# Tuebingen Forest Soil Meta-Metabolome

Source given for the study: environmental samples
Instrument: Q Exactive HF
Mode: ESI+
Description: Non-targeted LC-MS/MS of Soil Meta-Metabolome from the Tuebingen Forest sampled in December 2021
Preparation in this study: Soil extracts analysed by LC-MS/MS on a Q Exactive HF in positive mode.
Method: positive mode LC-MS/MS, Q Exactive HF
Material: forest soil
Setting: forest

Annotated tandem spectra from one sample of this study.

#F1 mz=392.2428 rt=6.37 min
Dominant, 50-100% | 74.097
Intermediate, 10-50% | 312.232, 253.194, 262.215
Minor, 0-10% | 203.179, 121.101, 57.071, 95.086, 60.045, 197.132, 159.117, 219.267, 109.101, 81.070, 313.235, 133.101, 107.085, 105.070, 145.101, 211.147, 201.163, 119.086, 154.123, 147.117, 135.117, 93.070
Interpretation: Ion formula C22H34NO5+; adduct and structure open. Confidence 0.95.
Assigned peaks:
312.232 C21H30NO+ (CH4O4 lost)
253.194 C19H25+
211.147 C16H19+
203.179 C15H23+
201.163 C15H21+
197.132 C15H17+
154.123 C9H16NO+
119.086 C9H11+
109.101 C8H13+
107.085 C8H11+
105.070 C8H9+
95.086 C7H11+
93.070 C7H9+
81.070 C6H9+
74.097 C4H12N+
60.045 C2H6NO+
57.071 C4H9+

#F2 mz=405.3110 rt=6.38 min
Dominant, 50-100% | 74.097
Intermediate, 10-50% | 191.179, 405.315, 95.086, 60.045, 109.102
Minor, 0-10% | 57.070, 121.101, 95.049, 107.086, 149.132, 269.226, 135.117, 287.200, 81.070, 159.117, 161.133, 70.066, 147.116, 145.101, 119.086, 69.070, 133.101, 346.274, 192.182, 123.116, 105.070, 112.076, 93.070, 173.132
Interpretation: Ion formula C24H41N2O3+; adduct and structure open. This ion alone may not settle the call. Confidence 0.96.
Assigned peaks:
405.315 C24H41N2O3+ precursor
346.274 C22H36NO2+ (C2H5NO lost)
287.200 C19H27O2+
269.226 C20H29+
191.179 C14H23+
161.133 C12H17+
149.132 C11H17+
119.086 C9H11+
112.076 C6H10NO+
109.102 C8H13+
107.086 C8H11+
105.070 C8H9+
95.086 C7H11+
95.049 C6H7O+
93.070 C7H9+
81.070 C6H9+
74.097 C4H12N+
70.066 C4H8N+
69.070 C5H9+
60.045 C2H6NO+
57.070 C4H9+

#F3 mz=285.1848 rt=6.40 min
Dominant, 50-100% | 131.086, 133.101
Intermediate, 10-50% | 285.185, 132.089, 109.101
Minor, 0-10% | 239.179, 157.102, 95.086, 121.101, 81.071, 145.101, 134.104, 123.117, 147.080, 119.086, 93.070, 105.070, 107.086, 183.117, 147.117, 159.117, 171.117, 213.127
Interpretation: Ion formula C19H25O2+; adduct and structure open. Confidence 1.00.
Assigned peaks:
285.185 C19H25O2+ precursor
239.179 C18H23+ (CH2O2 lost)
213.127 C15H17O+ (C4H8O lost)
183.117 C14H15+
171.117 C13H15+
157.102 C12H13+
147.080 C10H11O+
119.086 C9H11+
109.101 C8H13+
107.086 C8H11+
105.070 C8H9+
95.086 C7H11+
93.070 C7H9+
81.071 C6H9+

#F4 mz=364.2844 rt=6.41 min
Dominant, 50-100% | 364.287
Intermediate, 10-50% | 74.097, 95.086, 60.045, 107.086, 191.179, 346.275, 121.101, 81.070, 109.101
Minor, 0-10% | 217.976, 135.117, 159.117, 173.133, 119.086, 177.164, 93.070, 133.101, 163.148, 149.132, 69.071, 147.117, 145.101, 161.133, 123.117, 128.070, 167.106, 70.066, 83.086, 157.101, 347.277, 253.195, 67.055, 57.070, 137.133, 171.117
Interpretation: Ion formula C22H38NO3+; adduct and structure open. Confidence 1.00.
Assigned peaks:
364.287 C22H38NO3+ precursor
253.195 C19H25+
191.179 C14H23+
177.164 C13H21+
171.117 C13H15+
167.106 C10H15O2+
163.148 C12H19+
161.133 C12H17+
157.101 C12H13+
149.132 C11H17+
137.133 C10H17+
128.070 C6H10NO2+
119.086 C9H11+
109.101 C8H13+
107.086 C8H11+
95.086 C7H11+
93.070 C7H9+
83.086 C6H11+
81.070 C6H9+
74.097 C4H12N+
70.066 C4H8N+
69.071 C5H9+
67.055 C5H7+
60.045 C2H6NO+
57.070 C4H9+

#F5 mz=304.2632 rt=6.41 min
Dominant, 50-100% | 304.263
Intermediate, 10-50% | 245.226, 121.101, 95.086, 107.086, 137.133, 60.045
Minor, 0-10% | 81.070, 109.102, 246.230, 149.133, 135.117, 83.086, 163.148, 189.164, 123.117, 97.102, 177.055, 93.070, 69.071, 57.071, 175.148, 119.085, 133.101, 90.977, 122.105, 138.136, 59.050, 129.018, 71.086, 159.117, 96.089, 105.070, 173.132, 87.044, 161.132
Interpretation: Ion formula C20H34NO+; adduct and structure open. Confidence 0.99.
Assigned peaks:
304.263 C20H34NO+ precursor
245.226 C18H29+ (C2H5NO lost)
189.164 C14H21+
175.148 C13H19+
163.148 C12H19+
161.132 C12H17+
149.133 C11H17+
137.133 C10H17+
119.085 C9H11+
109.102 C8H13+
107.086 C8H11+
105.070 C8H9+
97.102 C7H13+
95.086 C7H11+
93.070 C7H9+
83.086 C6H11+
81.070 C6H9+
71.086 C5H11+
69.071 C5H9+
60.045 C2H6NO+
59.050 C3H7O+
57.071 C4H9+

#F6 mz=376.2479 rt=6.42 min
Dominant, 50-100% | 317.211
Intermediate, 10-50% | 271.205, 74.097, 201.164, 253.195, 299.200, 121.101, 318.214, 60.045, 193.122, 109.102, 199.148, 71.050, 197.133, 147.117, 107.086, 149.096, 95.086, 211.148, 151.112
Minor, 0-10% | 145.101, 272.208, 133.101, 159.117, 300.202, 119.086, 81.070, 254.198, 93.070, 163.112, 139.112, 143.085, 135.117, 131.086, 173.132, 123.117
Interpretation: Ion formula C22H34NO4+; adduct and structure open. Confidence 0.99.
Assigned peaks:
317.211 C20H29O3+ (C2H5NO lost)
299.200 C20H27O2+ (C2H7NO2 lost)
271.205 C19H27O+
253.195 C19H25+
211.148 C16H19+
201.164 C15H21+
199.148 C15H19+
197.133 C15H17+
193.122 C12H17O2+
163.112 C11H15O+
151.112 C10H15O+
149.096 C10H13O+
143.085 C11H11+
139.112 C9H15O+
119.086 C9H11+
109.102 C8H13+
107.086 C8H11+
95.086 C7H11+
93.070 C7H9+
81.070 C6H9+
74.097 C4H12N+
71.050 C4H7O+
60.045 C2H6NO+

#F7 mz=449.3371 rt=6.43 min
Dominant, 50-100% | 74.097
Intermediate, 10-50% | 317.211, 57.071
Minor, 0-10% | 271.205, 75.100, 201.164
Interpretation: Ion formula C26H45N2O4+; adduct and structure open. This ion alone may not settle the call. Confidence 0.91.
Assigned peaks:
317.211 C20H29O3+
271.205 C19H27O+
201.164 C15H21+
74.097 C4H12N+
57.071 C4H9+

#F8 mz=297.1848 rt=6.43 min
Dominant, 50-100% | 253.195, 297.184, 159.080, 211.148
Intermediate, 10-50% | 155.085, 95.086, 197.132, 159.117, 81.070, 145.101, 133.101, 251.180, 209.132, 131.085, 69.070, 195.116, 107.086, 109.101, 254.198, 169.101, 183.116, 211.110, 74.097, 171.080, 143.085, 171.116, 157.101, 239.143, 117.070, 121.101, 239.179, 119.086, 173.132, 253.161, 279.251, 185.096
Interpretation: Ion formula C20H25O2+; adduct and structure open. Confidence 1.00.
Assigned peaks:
297.184 C20H25O2+ precursor
253.195 C19H25+ (CO2 lost)
251.180 C19H23+ (CH2O2 lost)
239.179 C18H23+ (C2H2O2 lost)
239.143 C17H19O+ (C3H6O lost)
211.148 C16H19+ (C4H6O2 lost)
209.132 C16H17+ (C4H8O2 lost)
195.116 C15H15+
185.096 C13H13O+
183.116 C14H15+
171.080 C12H11O+
169.101 C13H13+
159.080 C11H11O+
157.101 C12H13+
155.085 C12H11+
143.085 C11H11+
119.086 C9H11+
117.070 C9H9+
109.101 C8H13+
107.086 C8H11+
95.086 C7H11+
81.070 C6H9+
69.070 C5H9+

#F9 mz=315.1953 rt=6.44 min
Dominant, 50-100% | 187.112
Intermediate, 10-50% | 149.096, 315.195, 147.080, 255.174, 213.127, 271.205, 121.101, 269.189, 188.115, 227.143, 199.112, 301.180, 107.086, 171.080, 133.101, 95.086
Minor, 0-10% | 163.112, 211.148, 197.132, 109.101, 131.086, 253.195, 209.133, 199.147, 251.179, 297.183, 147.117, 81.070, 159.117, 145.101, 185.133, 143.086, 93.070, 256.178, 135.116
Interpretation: Ion formula C20H27O3+; adduct and structure open. Confidence 1.00.
Assigned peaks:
315.195 C20H27O3+ precursor
301.180 C19H25O3+ (CH2 lost)
271.205 C19H27O+ (CO2 lost)
269.189 C19H25O+ (CH2O2 lost)
255.174 C18H23O+ (C2H4O2 lost)
253.195 C19H25+ (CH2O3 lost)
251.179 C19H23+ (CH2O2 + H2O lost)
227.143 C16H19O+ (C4H8O2 lost)
213.127 C15H17O+
211.148 C16H19+
209.133 C16H17+
199.112 C14H15O+
197.132 C15H17+
187.112 C13H15O+
185.133 C14H17+
171.080 C12H11O+
163.112 C11H15O+
149.096 C10H13O+
147.080 C10H11O+
143.086 C11H11+
109.101 C8H13+
107.086 C8H11+
95.086 C7H11+
93.070 C7H9+
81.070 C6H9+

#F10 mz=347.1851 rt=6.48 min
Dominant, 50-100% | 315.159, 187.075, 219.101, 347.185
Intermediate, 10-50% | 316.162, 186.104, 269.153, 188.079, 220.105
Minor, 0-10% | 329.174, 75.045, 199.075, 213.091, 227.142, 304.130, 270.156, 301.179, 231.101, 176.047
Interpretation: C20H27O5+; most likely C20H26O5 as [M+H]+. No structure assigned. Confidence 0.94.
Structure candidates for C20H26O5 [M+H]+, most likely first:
0.16 COC(=O)C1(C)CCCC2(C)c3cc(OC)c(C(=O)O)cc3CCC12
0.08 COC(=O)c1cc(O)cc2c1CCC1C(C)(C(=O)OC)CCCC21C
0.07 COC(=O)c1cc2c(cc1O)C1(C)CCCC(C)(C(=O)OC)C1CC2
0.05 COC(=O)c1cc2c(cc1OC)C1CCCC(C)(C(=O)OC)C1CC2
0.64 something else
Assigned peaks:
347.185 C20H27O5+ precursor
329.174 C20H25O4+ (H2O lost)
315.159 C19H23O4+ (CH4O lost)
301.179 C19H25O3+ (CH2O2 lost)
269.153 C18H21O2+ (C2H6O3 lost)
231.101 C14H15O3+
227.142 C16H19O+
219.101 C13H15O3+
213.091 C14H13O2+
199.075 C13H11O2+
187.075 C12H11O2+
186.104 C13H14O+•
75.045 C3H7O2+

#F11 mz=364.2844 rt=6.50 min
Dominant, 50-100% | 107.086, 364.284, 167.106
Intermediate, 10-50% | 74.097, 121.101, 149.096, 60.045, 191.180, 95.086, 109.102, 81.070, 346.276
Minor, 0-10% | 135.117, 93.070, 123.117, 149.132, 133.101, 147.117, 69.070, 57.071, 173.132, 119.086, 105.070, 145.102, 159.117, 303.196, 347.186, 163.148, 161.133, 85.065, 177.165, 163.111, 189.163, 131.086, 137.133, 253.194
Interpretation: Ion formula C22H38NO3+; adduct and structure open. Confidence 1.00.
Assigned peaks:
364.284 C22H38NO3+ precursor
191.180 C14H23+
177.165 C13H21+
167.106 C10H15O2+
163.148 C12H19+
163.111 C11H15O+
161.133 C12H17+
149.132 C11H17+
149.096 C10H13O+
137.133 C10H17+
119.086 C9H11+
109.102 C8H13+
107.086 C8H11+
105.070 C8H9+
95.086 C7H11+
93.070 C7H9+
85.065 C5H9O+
81.070 C6H9+
74.097 C4H12N+
69.070 C5H9+
60.045 C2H6NO+
57.071 C4H9+

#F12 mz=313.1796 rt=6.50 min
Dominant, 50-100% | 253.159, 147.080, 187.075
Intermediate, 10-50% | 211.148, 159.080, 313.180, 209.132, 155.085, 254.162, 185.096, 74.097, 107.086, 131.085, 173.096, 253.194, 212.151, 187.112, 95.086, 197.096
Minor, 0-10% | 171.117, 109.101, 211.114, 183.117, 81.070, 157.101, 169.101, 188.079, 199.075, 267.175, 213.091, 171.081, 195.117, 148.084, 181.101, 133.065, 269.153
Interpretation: Ion formula C20H25O3+; adduct and structure open. Confidence 1.00.
Assigned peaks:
313.180 C20H25O3+ precursor
269.153 C18H21O2+ (C2H4O lost)
267.175 C19H23O+ (CH2O2 lost)
253.159 C18H21O+ (C2H4O2 lost)
213.091 C14H13O2+
211.148 C16H19+
209.132 C16H17+
199.075 C13H11O2+
197.096 C14H13O+
195.117 C15H15+
187.112 C13H15O+
187.075 C12H11O2+
185.096 C13H13O+
183.117 C14H15+
181.101 C14H13+
173.096 C12H13O+
171.117 C13H15+
171.081 C12H11O+
169.101 C13H13+
159.080 C11H11O+
157.101 C12H13+
155.085 C12H11+
147.080 C10H11O+
133.065 C9H9O+
109.101 C8H13+
107.086 C8H11+
95.086 C7H11+
81.070 C6H9+

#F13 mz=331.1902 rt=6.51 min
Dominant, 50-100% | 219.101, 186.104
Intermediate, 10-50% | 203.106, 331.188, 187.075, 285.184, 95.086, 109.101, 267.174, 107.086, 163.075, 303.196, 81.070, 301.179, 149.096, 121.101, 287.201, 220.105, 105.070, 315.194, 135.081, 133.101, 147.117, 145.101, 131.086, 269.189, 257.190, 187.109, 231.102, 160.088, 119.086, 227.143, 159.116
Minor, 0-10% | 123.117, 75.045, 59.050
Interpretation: Ion formula C20H27O4+; adduct and structure open. Confidence 1.00.
Assigned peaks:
331.188 C20H27O4+ precursor
303.196 C19H27O3+ (CO lost)
287.201 C19H27O2+ (CO2 lost)
269.189 C19H25O+ (CH2O3 lost)
267.174 C19H23O+ (CH2O2 + H2O lost)
257.190 C18H25O+ (C2H2O3 lost)
231.102 C14H15O3+
227.143 C16H19O+
219.101 C13H15O3+
203.106 C13H15O2+
187.075 C12H11O2+
186.104 C13H14O+•
163.075 C10H11O2+
160.088 C11H12O+•
149.096 C10H13O+
135.081 C9H11O+
119.086 C9H11+
109.101 C8H13+
107.086 C8H11+
105.070 C8H9+
95.086 C7H11+
81.070 C6H9+
75.045 C3H7O2+
59.050 C3H7O+

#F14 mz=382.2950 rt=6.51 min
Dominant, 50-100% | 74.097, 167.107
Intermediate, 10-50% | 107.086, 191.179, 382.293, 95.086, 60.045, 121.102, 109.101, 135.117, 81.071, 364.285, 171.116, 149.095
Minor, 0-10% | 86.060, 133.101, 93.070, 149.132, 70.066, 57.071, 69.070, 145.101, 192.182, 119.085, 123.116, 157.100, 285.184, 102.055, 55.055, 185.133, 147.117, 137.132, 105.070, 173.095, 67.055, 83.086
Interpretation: Ion formula C22H40NO4+; adduct and structure open. Confidence 1.00.
Assigned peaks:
382.293 C22H40NO4+ precursor
364.285 C22H38NO3+ (H2O lost)
191.179 C14H23+
185.133 C14H17+
173.095 C12H13O+
167.107 C10H15O2+
149.132 C11H17+
149.095 C10H13O+
137.132 C10H17+
119.085 C9H11+
109.101 C8H13+
107.086 C8H11+
105.070 C8H9+
102.055 C4H8NO2+
95.086 C7H11+
93.070 C7H9+
86.060 C4H8NO+
83.086 C6H11+
81.071 C6H9+
74.097 C4H12N+
70.066 C4H8N+
69.070 C5H9+
67.055 C5H7+
60.045 C2H6NO+
57.071 C4H9+
55.055 C4H7+

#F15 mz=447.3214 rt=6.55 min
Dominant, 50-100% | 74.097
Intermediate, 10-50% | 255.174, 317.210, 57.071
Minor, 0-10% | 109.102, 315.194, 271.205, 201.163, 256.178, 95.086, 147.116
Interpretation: No annotation.

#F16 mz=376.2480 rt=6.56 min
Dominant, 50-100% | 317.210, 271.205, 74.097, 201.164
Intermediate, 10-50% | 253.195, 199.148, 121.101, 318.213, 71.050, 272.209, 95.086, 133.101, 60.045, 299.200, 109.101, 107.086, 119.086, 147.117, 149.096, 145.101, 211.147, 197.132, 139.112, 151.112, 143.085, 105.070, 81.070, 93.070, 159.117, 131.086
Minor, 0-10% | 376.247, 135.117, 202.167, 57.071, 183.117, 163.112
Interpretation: Ion formula C22H34NO4+; adduct and structure open. Likely class: Prenol lipids. Confidence 0.99.
Assigned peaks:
376.247 C22H34NO4+ precursor
317.210 C20H29O3+ (C2H5NO lost)
299.200 C20H27O2+ (C2H7NO2 lost)
271.205 C19H27O+
253.195 C19H25+
201.164 C15H21+
199.148 C15H19+
197.132 C15H17+
183.117 C14H15+
163.112 C11H15O+
151.112 C10H15O+
149.096 C10H13O+
143.085 C11H11+
139.112 C9H15O+
119.086 C9H11+
109.101 C8H13+
107.086 C8H11+
105.070 C8H9+
95.086 C7H11+
93.070 C7H9+
81.070 C6H9+
74.097 C4H12N+
71.050 C4H7O+
60.045 C2H6NO+
57.071 C4H9+

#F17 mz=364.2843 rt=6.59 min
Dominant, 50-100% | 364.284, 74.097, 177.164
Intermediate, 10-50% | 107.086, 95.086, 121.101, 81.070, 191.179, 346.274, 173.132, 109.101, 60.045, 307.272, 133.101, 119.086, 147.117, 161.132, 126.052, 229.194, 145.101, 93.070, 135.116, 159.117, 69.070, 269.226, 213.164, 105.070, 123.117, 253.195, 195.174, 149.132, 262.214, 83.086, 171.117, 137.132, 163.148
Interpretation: Ion formula C22H38NO3+; adduct and structure open. Confidence 1.00.
Assigned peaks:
364.284 C22H38NO3+ precursor
346.274 C22H36NO2+ (H2O lost)
269.226 C20H29+ (C2H9NO3 lost)
253.195 C19H25+
195.174 C13H23O+
191.179 C14H23+
177.164 C13H21+
171.117 C13H15+
163.148 C12H19+
161.132 C12H17+
149.132 C11H17+
137.132 C10H17+
119.086 C9H11+
109.101 C8H13+
107.086 C8H11+
105.070 C8H9+
95.086 C7H11+
93.070 C7H9+
83.086 C6H11+
81.070 C6H9+
74.097 C4H12N+
69.070 C5H9+
60.045 C2H6NO+

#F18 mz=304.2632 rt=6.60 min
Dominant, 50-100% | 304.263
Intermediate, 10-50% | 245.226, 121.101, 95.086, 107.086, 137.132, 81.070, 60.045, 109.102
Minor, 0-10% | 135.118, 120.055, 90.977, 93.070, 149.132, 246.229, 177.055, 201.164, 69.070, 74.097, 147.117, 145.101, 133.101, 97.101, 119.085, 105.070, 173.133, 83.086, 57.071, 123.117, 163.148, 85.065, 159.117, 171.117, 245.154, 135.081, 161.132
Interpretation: Ion formula C20H34NO+; adduct and structure open. Confidence 0.99.
Assigned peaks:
304.263 C20H34NO+ precursor
245.226 C18H29+ (C2H5NO lost)
201.164 C15H21+
163.148 C12H19+
161.132 C12H17+
149.132 C11H17+
137.132 C10H17+
135.081 C9H11O+
119.085 C9H11+
109.102 C8H13+
107.086 C8H11+
105.070 C8H9+
97.101 C7H13+
95.086 C7H11+
93.070 C7H9+
85.065 C5H9O+
83.086 C6H11+
81.070 C6H9+
74.097 C4H12N+
69.070 C5H9+
60.045 C2H6NO+
57.071 C4H9+
